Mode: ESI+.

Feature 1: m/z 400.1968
strong (>30%): 273.1480 [C17H21O3+] 301.1430 [C18H21O4+ loss of CH9NO4] 319.1534 [C18H23O5+ loss of CH7NO3] 329.1378 [C19H21O5+ loss of H9NO3] 337.1643 [C18H25O6+ loss of CH5NO2] 347.1482 [C19H23O6+ loss of 2 H2O + NH3] 347.1858 365.1588 [C19H25O7+ loss of H2O + NH3] 383.1695 [C19H27O8+ loss of NH3]
medium (5-30%): 215.1666 [C15H21N+•] 259.1326 [C16H19O3+] 305.1380 [C17H21O5+ loss of C2H9NO3] 337.1271 365.1215
Assignment: The ion is C19H30NO8+. It comes off at 339 s.

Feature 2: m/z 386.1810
strong (>30%): 259.1340 [C16H19O3+] 287.1290 305.1395 [C17H21O5+ loss of CH7NO3] 323.1490 [C17H23O6+ loss of CH5NO2] 333.1342 [C18H21O6+ loss of 2 H2O + NH3] 333.1711 351.1449 [C18H23O7+ loss of H2O + NH3] 351.1819 369.1555 [C18H25O8+ loss of NH3]
medium (5-30%): 277.1447 287.1649 291.1238 [C16H19O5+ loss of C2H9NO3] 305.1754 315.1603
Assignment: C18H28NO8+; most likely C18H24O8 as [M+NH4]+. No structure assigned. It comes off at 342 s.

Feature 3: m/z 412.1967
strong (>30%): 95.0855 [C7H11+] 107.0855 [C8H11+] 133.0648 [C9H9O+] 151.0754 [C9H11O2+] 163.1118 [C11H15O+] 290.1751 [C17H24NO3+]
medium (5-30%): 86.0601 87.0441 [C4H7O2+] 123.0804 [C8H11O+] 145.1012 [C11H13+] 179.0703 [C10H11O3+] 308.1856 [C17H26NO4+] 377.1593 [C20H25O7+ loss of H2O + NH3] 394.2234
Assignment: The ion is C20H30NO8+. It comes off at 337 s.

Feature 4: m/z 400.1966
strong (>30%): 89.0598 [C4H9O2+] 273.1489 [C17H21O3+] 301.1437 [C18H21O4+ loss of CH9NO4] 301.1800 319.1542 [C18H23O5+ loss of CH7NO3] 319.1910 329.1384 [C19H21O5+ loss of H9NO3] 329.1756 337.1652 [C18H25O6+ loss of CH5NO2] 347.1488 [C19H23O6+ loss of 2 H2O + NH3] 347.1862 365.1593 [C19H25O7+ loss of H2O + NH3] 365.1973 383.1693 [C19H27O8+ loss of NH3]
Assignment: The ion is C19H30NO8+. It comes off at 357 s.

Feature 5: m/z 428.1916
strong (>30%): 87.0442 [C4H7O2+] 301.1436 [C18H21O4+] 329.1383 [C19H21O5+ loss of CH9NO4] 347.1490 [C19H23O6+ loss of CH7NO3] 365.1595 [C19H25O7+ loss of CH5NO2] 375.1435 [C20H23O7+ loss of 2 H2O + NH3] 375.1814 393.1544 [C20H25O8+ loss of H2O + NH3] 411.1646 [C20H27O9+ loss of NH3]
medium (5-30%): 117.0547 [C5H9O3+] 329.1750 333.1330 [C18H21O6+ loss of C2H9NO3] 357.1325 [C20H21O6+ loss of H9NO3] 393.1931
Assignment: C20H30NO9+; most likely C20H26O9 as [M+NH4]+. No structure assigned. It comes off at 330 s.

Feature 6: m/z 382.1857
strong (>30%): 89.0598 [C4H9O2+] 301.1439 [C18H21O4+ loss of CH7NO3] 319.1544 [C18H23O5+ loss of CH5NO2] 329.1384 [C19H21O5+ loss of 2 H2O + NH3] 329.1753 347.1490 [C19H23O6+ loss of H2O + NH3] 347.1876 365.1596 [C19H25O7+ loss of NH3]
medium (5-30%): 99.0442 [C5H7O2+] 255.1383 [C17H19O2+] 273.1487 [C17H21O3+] 283.1329 [C18H19O3+ loss of CH9NO4] 365.1979 382.1874 [C19H28NO7+ precursor]
Assignment: C19H28NO7+; most likely C19H24O7 as [M+NH4]+. No structure assigned. It comes off at 357 s.

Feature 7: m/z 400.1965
strong (>30%): 87.0442 [C4H7O2+] 89.0598 [C4H9O2+]
medium (5-30%): 133.0859 [C6H13O3+] 319.1540 [C18H23O5+ loss of CH7NO3] 347.1486 [C19H23O6+ loss of 2 H2O + NH3] 347.1859 365.1594 [C19H25O7+ loss of H2O + NH3]
weak (<5%): 177.1122 [C8H17O4+] 301.1436 [C18H21O4+ loss of CH9NO4] 383.1700 [C19H27O8+ loss of NH3]
Assignment: C19H30NO8+; most likely C19H26O8 as [M+NH4]+. No structure assigned. It comes off at 345 s.

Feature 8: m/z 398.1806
strong (>30%): 130.0863 317.1383 [C18H21O5+ loss of CH7NO3] 317.1750 335.1490 [C18H23O6+ loss of CH5NO2] 345.1328 [C19H21O6+ loss of 2 H2O + NH3] 345.1703 363.1436 [C19H23O7+ loss of H2O + NH3] 363.1812 381.1543 [C19H25O8+ loss of NH3]
medium (5-30%): 271.1329 [C17H19O3+] 289.1436 [C17H21O4+] 299.1279 [C18H19O4+ loss of CH9NO4] 299.1642 327.1592
Assignment: The ion is C19H28NO8+. It comes off at 342 s.

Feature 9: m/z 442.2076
strong (>30%): 315.1593 [C19H23O4+] 343.1541 [C20H23O5+ loss of CH9NO4] 361.1271 361.1650 [C20H25O6+ loss of CH7NO3] 371.1487 [C21H23O6+ loss of H9NO3] 379.1760 [C20H27O7+ loss of CH5NO2] 389.1595 [C21H25O7+ loss of 2 H2O + NH3] 407.1310 407.1705 [C21H27O8+ loss of H2O + NH3] 425.1880
medium (5-30%): 301.1441 [C18H21O4+] 325.1435 [C20H21O4+] 365.1599 [C19H25O7+ loss of C2H7NO2] 379.1378
Assignment: C21H32NO9+; most likely C21H28O9 as [M+NH4]+. No structure assigned. It comes off at 339 s.

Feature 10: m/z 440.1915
strong (>30%): 313.1438 [C19H21O4+] 341.1382 [C20H21O5+ loss of CH9NO4] 341.1757 359.1489 [C20H23O6+ loss of CH7NO3] 359.1864 377.1598 [C20H25O7+ loss of CH5NO2] 387.1431 [C21H23O7+ loss of 2 H2O + NH3] 387.1820 405.1542 [C21H25O8+ loss of H2O + NH3] 405.1946 423.1617
medium (5-30%): 331.1544 [C19H23O5+] 369.1329 [C21H21O6+ loss of H9NO3] 369.1700
Assignment: C21H30NO9+; most likely C21H26O9 as [M+NH4]+. No structure assigned. It comes off at 333 s.

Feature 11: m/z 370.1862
strong (>30%): 87.0442 [C4H7O2+] 117.0547 [C5H9O3+] 271.1340 [C17H19O3+ loss of CH9NO4] 289.1445 [C17H21O4+ loss of CH7NO3] 307.1553 317.1396 [C18H21O5+ loss of 2 H2O + NH3] 335.1501 [C18H23O6+ loss of H2O + NH3] 353.1607 [C18H25O7+ loss of NH3]
medium (5-30%): 89.0598 [C4H9O2+] 229.1226 [C15H17O2+] 243.1383 [C16H19O2+] 317.1761 335.1126 335.1865
Assignment: C18H28NO7+; most likely C18H24O7 as [M+NH4]+. No structure assigned. It comes off at 337 s.

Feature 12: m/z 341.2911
strong (>30%): 341.2910 [C18H37N4O2+ precursor]
medium (5-30%): 83.0492 [C5H7O+] 154.1589 [C10H20N+] 172.1695 [C10H22NO+] 196.1807 [C11H22N3+] 197.1647 [C11H21N2O+] 214.1913 [C11H24N3O+] 253.2273 [C15H29N2O+ loss of C3H8N2O] 254.2113 [C15H28NO2+ loss of C3H9N3] 279.2066
weak (<5%): 100.0756 [C5H10NO+] 236.2008 [C15H26NO+] 278.2225 [C16H28N3O+ loss of C2H9NO] 296.2332 [C16H30N3O2+ loss of C2H7N]
Assignment: C18H37N4O2+; most likely C18H36N4O2 as [M+H]+. No structure assigned. It comes off at 355 s.

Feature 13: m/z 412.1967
strong (>30%): 95.0856 [C7H11+] 151.0755 [C9H11O2+] 313.1435 [C19H21O4+ loss of CH9NO4] 331.1542 [C19H23O5+ loss of CH7NO3] 349.1649 [C19H25O6+ loss of CH5NO2] 359.1489 [C20H23O6+ loss of 2 H2O + NH3] 377.1598 [C20H25O7+ loss of H2O + NH3] 395.1704 [C20H27O8+ loss of NH3]
medium (5-30%): 133.0649 [C9H9O+] 145.1012 [C11H13+] 163.1120 [C11H15O+] 285.1487 [C18H21O3+] 303.1593 [C18H23O4+] 341.1385 [C20H21O5+ loss of H9NO3]
Assignment: The ion is C20H30NO8+. It comes off at 350 s.

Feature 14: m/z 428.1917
strong (>30%): 87.0442 [C4H7O2+] 329.1385 [C19H21O5+ loss of CH9NO4] 329.1750 347.1490 [C19H23O6+ loss of CH7NO3] 365.1599 [C19H25O7+ loss of CH5NO2] 375.1437 [C20H23O7+ loss of 2 H2O + NH3] 375.1815 393.1546 [C20H25O8+ loss of H2O + NH3] 411.1635
medium (5-30%): 287.1279 [C17H19O4+] 301.1439 [C18H21O4+] 333.1334 [C18H21O6+ loss of C2H9NO3] 357.1328 [C20H21O6+ loss of H9NO3] 393.1933
Assignment: C20H30NO9+; most likely C20H26O9 as [M+NH4]+. No structure assigned. It comes off at 336 s.

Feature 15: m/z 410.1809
strong (>30%): 311.1277 [C19H19O4+ loss of CH9NO4] 329.1383 [C19H21O5+ loss of CH7NO3] 329.1752 347.1491 [C19H23O6+ loss of CH5NO2] 357.1324 357.1703 375.1436 [C20H23O7+ loss of H2O + NH3] 375.1817 393.1543 [C20H25O8+ loss of NH3] 393.1931
medium (5-30%): 283.1333 [C18H19O3+] 301.1433 [C18H21O4+] 311.1646 339.1593
Assignment: C20H28NO8+; most likely C20H24O8 as [M+NH4]+. No structure assigned. It comes off at 350 s.

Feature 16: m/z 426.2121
strong (>30%): 299.1644 [C19H23O3+] 327.1594 [C20H23O4+ loss of CH9NO4] 345.1328 [C19H21O6+ loss of C2H11NO2] 345.1702 [C20H25O5+ loss of CH7NO3] 355.1543 [C21H23O5+ loss of H9NO3] 363.1434 [C19H23O7+ loss of C2H9NO] 363.1812 [C20H27O6+ loss of CH5NO2] 373.1270 373.1651 [C21H25O6+ loss of 2 H2O + NH3] 391.1373 391.1760 [C21H27O7+ loss of H2O + NH3] 409.1488 409.1872 [C21H29O8+ loss of NH3]
medium (5-30%): 317.1384 [C18H21O5+]
Assignment: C21H32NO8+; most likely C21H28O8 as [M+NH4]+. No structure assigned. It comes off at 346 s.

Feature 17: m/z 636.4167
strong (>30%): 89.0598 [C4H9O2+] 133.0860 [C6H13O3+]
medium (5-30%): 81.0701 [C6H9+] 87.0442 [C4H7O2+] 99.0805 [C6H11O+] 143.1068 [C8H15O2+] 177.1122 [C8H17O4+] 187.1329 [C10H19O3+] 619.3902 [C28H59O14+ loss of NH3]
weak (<5%): 131.0704 [C6H11O3+] 231.1592 [C12H23O4+]
Assignment: C28H62NO14+; most likely C28H58O14 as [M+NH4]+. No structure assigned. It comes off at 336 s.

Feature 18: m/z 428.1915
strong (>30%): 89.0598 [C4H9O2+] 99.0805 [C6H11O+] 133.0860 [C6H13O3+] 301.1436 [C18H21O4+] 329.1382 [C19H21O5+ loss of CH9NO4] 329.1749 347.1487 [C19H23O6+ loss of CH7NO3] 347.1862 365.1595 [C19H25O7+ loss of CH5NO2] 375.1430 [C20H23O7+ loss of 2 H2O + NH3] 375.1808 393.1540 [C20H25O8+ loss of H2O + NH3] 393.1927 411.1619
Assignment: C20H30NO9+; most likely C20H26O9 as [M+NH4]+. No structure assigned. It comes off at 354 s.

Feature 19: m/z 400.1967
strong (>30%): 87.0442 [C4H7O2+] 89.0598 [C4H9O2+] 273.1489 [C17H21O3+] 301.1440 [C18H21O4+ loss of CH9NO4] 319.1546 [C18H23O5+ loss of CH7NO3] 337.1652 [C18H25O6+ loss of CH5NO2] 347.1488 [C19H23O6+ loss of 2 H2O + NH3] 347.1864 365.1599 [C19H25O7+ loss of H2O + NH3] 365.1978 383.1707 [C19H27O8+ loss of NH3]
medium (5-30%): 233.1169 [C14H17O3+] 329.1385 [C19H21O5+ loss of H9NO3] 329.1756
Assignment: C19H30NO8+; most likely C19H26O8 as [M+NH4]+. No structure assigned. It comes off at 351 s.

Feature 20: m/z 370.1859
strong (>30%): 289.1436 [C17H21O4+ loss of CH7NO3] 307.1541 [C17H23O5+ loss of CH5NO2] 317.1384 [C18H21O5+ loss of 2 H2O + NH3] 317.1749 335.1490 [C18H23O6+ loss of H2O + NH3] 353.1597 [C18H25O7+ loss of NH3]
medium (5-30%): 229.1227 [C15H17O2+] 243.1382 [C16H19O2+] 261.1484 [C16H21O3+] 271.1331 [C17H19O3+ loss of CH9NO4] 275.1277 [C16H19O4+ loss of C2H9NO3] 293.1385 [C16H21O5+ loss of C2H7NO2] 299.1281 [C18H19O4+ loss of H9NO3] 335.1859
Assignment: C18H28NO7+; most likely C18H24O7 as [M+NH4]+. No structure assigned. It comes off at 356 s.

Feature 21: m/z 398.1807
strong (>30%): 271.1331 [C17H19O3+] 299.1280 [C18H19O4+ loss of CH9NO4] 317.1384 [C18H21O5+ loss of CH7NO3] 335.1490 [C18H23O6+ loss of CH5NO2] 345.1331 [C19H21O6+ loss of 2 H2O + NH3] 345.1704 363.1438 [C19H23O7+ loss of H2O + NH3] 363.1814 381.1547 [C19H25O8+ loss of NH3]
medium (5-30%): 243.1383 [C16H19O2+] 289.1437 [C17H21O4+] 299.1642 317.1750 327.1598
Assignment: C19H28NO8+; most likely C19H24O8 as [M+NH4]+. No structure assigned. It comes off at 333 s.

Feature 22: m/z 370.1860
strong (>30%): 87.0442 [C4H7O2+] 115.0754 [C6H11O2+] 117.0547 [C5H9O3+] 271.1330 [C17H19O3+ loss of CH9NO4] 289.1437 [C17H21O4+ loss of CH7NO3] 307.1542 [C17H23O5+ loss of CH5NO2] 317.1385 [C18H21O5+ loss of 2 H2O + NH3] 335.1491 [C18H23O6+ loss of H2O + NH3] 353.1597 [C18H25O7+ loss of NH3]
medium (5-30%): 103.0753 [C5H11O2+] 117.0910 [C6H13O2+] 243.1383 [C16H19O2+] 317.1751 335.1859
Assignment: C18H28NO7+; most likely C18H24O7 as [M+NH4]+. No structure assigned. It comes off at 344 s.

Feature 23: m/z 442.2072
strong (>30%): 301.1437 [C18H21O4+] 315.1593 [C19H23O4+] 343.1542 [C20H23O5+ loss of CH9NO4] 347.1494 [C19H23O6+ loss of C2H9NO3] 361.1651 [C20H25O6+ loss of CH7NO3] 371.1485 [C21H23O6+ loss of H9NO3] 379.1761 [C20H27O7+ loss of CH5NO2] 389.1594 [C21H25O7+ loss of 2 H2O + NH3] 407.1701 [C21H27O8+ loss of H2O + NH3] 425.1858
medium (5-30%): 297.1489 [C19H21O3+] 325.1435 [C20H21O4+] 365.1603 [C19H25O7+ loss of C2H7NO2] 389.1987
Assignment: C21H32NO9+; most likely C21H28O9 as [M+NH4]+. No structure assigned. It comes off at 351 s.

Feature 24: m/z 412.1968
strong (>30%): 95.0856 [C7H11+] 107.0856 [C8H11+] 133.0648 [C9H9O+] 151.0755 [C9H11O2+] 163.1118 [C11H15O+] 290.1752 [C17H24NO3+] 359.1489 [C20H23O6+ loss of 2 H2O + NH3] 377.1599 [C20H25O7+ loss of H2O + NH3]
medium (5-30%): 87.0442 [C4H7O2+] 145.1013 [C11H13+] 179.0704 [C10H11O3+] 331.1540 [C19H23O5+ loss of CH7NO3] 394.2244 395.1700 [C20H27O8+ loss of NH3]
Assignment: The ion is C20H30NO8+. It comes off at 344 s.

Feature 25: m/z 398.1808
strong (>30%): 87.0442 [C4H7O2+] 175.0967 [C8H15O4+] 317.1389 [C18H21O5+ loss of CH7NO3] 317.1754 335.1495 [C18H23O6+ loss of CH5NO2] 345.1334 [C19H21O6+ loss of 2 H2O + NH3] 345.1706 363.1443 [C19H23O7+ loss of H2O + NH3] 363.1818 381.1551 [C19H25O8+ loss of NH3]
medium (5-30%): 271.1333 [C17H19O3+] 289.1440 [C17H21O4+] 299.1285 [C18H19O4+ loss of CH9NO4] 299.1648
Assignment: C19H28NO8+; most likely C19H24O8 as [M+NH4]+. No structure assigned. It comes off at 352 s.

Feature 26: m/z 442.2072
strong (>30%): 315.1595 [C19H23O4+] 343.1542 [C20H23O5+ loss of CH9NO4] 361.1653 [C20H25O6+ loss of CH7NO3] 371.1485 [C21H23O6+ loss of H9NO3] 379.1761 [C20H27O7+ loss of CH5NO2] 389.1596 [C21H25O7+ loss of 2 H2O + NH3] 407.1707 [C21H27O8+ loss of H2O + NH3] 425.1858
medium (5-30%): 297.1490 [C19H21O3+] 347.1493 [C19H23O6+ loss of C2H9NO3] 361.1274 [C19H21O7+ loss of C2H11NO2] 365.1601 [C19H25O7+ loss of C2H7NO2] 371.1869 407.1314
Assignment: C21H32NO9+; most likely C21H28O9 as [M+NH4]+. No structure assigned. It comes off at 345 s.

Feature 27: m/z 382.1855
strong (>30%): 301.1437 [C18H21O4+ loss of CH7NO3] 319.1544 [C18H23O5+ loss of CH5NO2] 329.1385 [C19H21O5+ loss of 2 H2O + NH3] 347.1493 [C19H23O6+ loss of H2O + NH3] 365.1601 [C19H25O7+ loss of NH3]
medium (5-30%): 89.0598 [C4H9O2+] 255.1382 [C17H19O2+] 273.1487 [C17H21O3+] 283.1329 [C18H19O3+ loss of CH9NO4] 329.1751 347.1121 347.1862 365.1219 382.1878 [C19H28NO7+ precursor]
Assignment: The ion is C19H28NO7+. It comes off at 334 s.

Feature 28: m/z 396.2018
strong (>30%): 297.1492 [C19H21O3+ loss of CH9NO4] 315.1595 [C19H23O4+ loss of CH7NO3] 333.1703 [C19H25O5+ loss of CH5NO2] 343.1544 [C20H23O5+ loss of 2 H2O + NH3] 361.1273 361.1656 [C20H25O6+ loss of H2O + NH3] 379.1377 379.1760 [C20H27O7+ loss of NH3]
medium (5-30%): 269.1539 [C18H21O2+] 301.1439 [C18H21O4+ loss of C2H9NO3] 315.1228 [C18H19O5+ loss of C2H11NO2] 325.1439 [C20H21O4+ loss of H9NO3] 333.1332 [C18H21O6+ loss of C2H9NO] 396.2035 [C20H30NO7+ precursor]
Assignment: C20H30NO7+; most likely C20H26O7 as [M+NH4]+. No structure assigned. It comes off at 356 s.

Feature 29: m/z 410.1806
strong (>30%): 329.1384 [C19H21O5+ loss of CH7NO3] 329.1755 347.1492 [C19H23O6+ loss of CH5NO2] 357.1329 [C20H21O6+ loss of 2 H2O + NH3] 357.1707 375.1439 [C20H23O7+ loss of H2O + NH3] 375.1819 393.1546 [C20H25O8+ loss of NH3]
medium (5-30%): 283.1333 [C18H19O3+] 301.1438 [C18H21O4+] 311.1279 [C19H19O4+ loss of CH9NO4] 311.1646 339.1594 393.1934
Assignment: C20H28NO8+; most likely C20H24O8 as [M+NH4]+. No structure assigned. It comes off at 344 s.

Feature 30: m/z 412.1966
strong (>30%): 313.1437 [C19H21O4+ loss of CH9NO4] 331.1540 [C19H23O5+ loss of CH7NO3] 349.1648 [C19H25O6+ loss of CH5NO2] 359.1489 [C20H23O6+ loss of 2 H2O + NH3] 377.1597 [C20H25O7+ loss of H2O + NH3] 395.1703 [C20H27O8+ loss of NH3]
medium (5-30%): 271.1331 [C17H19O3+] 285.1487 [C18H21O3+] 295.1365 303.1592 [C18H23O4+] 317.1383 [C18H21O5+ loss of C2H9NO3] 341.1382 [C20H21O5+ loss of H9NO3] 359.1866 377.1980
Assignment: C20H30NO8+; most likely C20H26O8 as [M+NH4]+. No structure assigned. It comes off at 362 s.

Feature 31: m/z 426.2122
strong (>30%): 99.0441 [C5H7O2+] 299.1643 [C19H23O3+] 327.1595 [C20H23O4+ loss of CH9NO4] 345.1701 [C20H25O5+ loss of CH7NO3] 355.1541 [C21H23O5+ loss of H9NO3] 363.1432 [C19H23O7+ loss of C2H9NO] 363.1809 [C20H27O6+ loss of CH5NO2] 373.1648 [C21H25O6+ loss of 2 H2O + NH3] 391.1366 391.1757 [C21H27O7+ loss of H2O + NH3] 408.2115 409.1478 409.1869 [C21H29O8+ loss of NH3]
medium (5-30%): 345.1326 [C19H21O6+ loss of C2H11NO2]
Assignment: C21H32NO8+; most likely C21H28O8 as [M+NH4]+. No structure assigned. It comes off at 361 s.

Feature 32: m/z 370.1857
strong (>30%): 289.1435 [C17H21O4+ loss of CH7NO3] 307.1540 [C17H23O5+ loss of CH5NO2] 317.1385 [C18H21O5+ loss of 2 H2O + NH3] 335.1489 [C18H23O6+ loss of H2O + NH3] 353.1594 [C18H25O7+ loss of NH3]
medium (5-30%): 103.0754 [C5H11O2+] 229.1227 [C15H17O2+] 243.1382 [C16H19O2+] 261.1486 [C16H21O3+] 271.1330 [C17H19O3+ loss of CH9NO4] 275.1278 [C16H19O4+ loss of C2H9NO3] 293.1384 [C16H21O5+ loss of C2H7NO2] 317.1750 335.1858
Assignment: C18H28NO7+; most likely C18H24O7 as [M+NH4]+. No structure assigned. It comes off at 350 s.

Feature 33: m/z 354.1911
strong (>30%): 99.0805 [C6H11O+] 117.0910 [C6H13O2+] 121.1012 [C9H13+] 149.0962 [C10H13O+] 167.1068 [C10H15O2+] 273.1487 [C17H21O3+ loss of CH7NO3] 301.1437 [C18H21O4+ loss of 2 H2O + NH3] 319.1176 319.1543 [C18H23O5+ loss of H2O + NH3] 337.1280 337.1651 [C18H25O6+ loss of NH3]
medium (5-30%): 291.1229 [C16H19O5+ loss of C2H9NO] 291.1592 [C17H23O4+ loss of CH5NO2] 354.1931 [C18H28NO6+ precursor]
Assignment: The ion is C18H28NO6+. It comes off at 334 s.

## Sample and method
Source given for the study: environmental samples
MS platform: Q Exactive
Study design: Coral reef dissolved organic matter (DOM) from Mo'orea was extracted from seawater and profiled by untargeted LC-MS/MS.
Setting: coral reef, Mo'orea
Material: seawater DOM (PPL extract)
Method: Q Exactive LC-MS/MS, PPL extract
Dataset: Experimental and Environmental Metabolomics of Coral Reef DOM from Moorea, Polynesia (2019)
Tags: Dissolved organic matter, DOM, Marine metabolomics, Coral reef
